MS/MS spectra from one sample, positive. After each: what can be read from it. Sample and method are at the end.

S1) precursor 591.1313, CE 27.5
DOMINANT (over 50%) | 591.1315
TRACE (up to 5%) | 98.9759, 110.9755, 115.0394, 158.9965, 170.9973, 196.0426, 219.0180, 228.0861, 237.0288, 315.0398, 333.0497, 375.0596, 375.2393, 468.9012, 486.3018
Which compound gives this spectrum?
No annotation.

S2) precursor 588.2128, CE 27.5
DOMINANT (over 50%) | 115.0391 [C5H7O3+]
MINOR (5 to 20%) | 55.0187 [C3H3O+], 69.0342 [C4H5O+], 85.0289 [C4H5O2+], 87.0445 [C4H7O2+], 97.0288 [C5H5O2+], 127.0390 [C6H7O3+], 133.0495 [C5H9O4+], 259.0809 [C11H15O7+], 277.0914 [C11H17O8+]
TRACE (up to 5%) | 81.0340, 109.0287, 145.0493 [C6H9O4+], 241.0706, 373.1130
Annotation?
Ion formula C22H38NO17+; adduct and structure open. Confidence 0.96.

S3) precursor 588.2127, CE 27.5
DOMINANT (over 50%) | 115.0391 [C5H7O3+]
MINOR (5 to 20%) | 55.0186 [C3H3O+], 69.0342 [C4H5O+], 87.0445 [C4H7O2+], 97.0288 [C5H5O2+], 127.0389 [C6H7O3+], 133.0494 [C5H9O4+], 259.0809 [C11H15O7+], 277.0914 [C11H17O8+]
TRACE (up to 5%) | 81.0340 [C5H5O+], 85.0290 [C4H5O2+], 109.0286 [C6H5O2+], 145.0493, 241.0704, 301.0917, 373.1121
Identity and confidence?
Ion formula C22H38NO17+; adduct and structure open. Class: Saccharolipids. Confidence 0.96.

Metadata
Species named by the depositors: Clematis chinensis
Instrument: Q Exactive
Study: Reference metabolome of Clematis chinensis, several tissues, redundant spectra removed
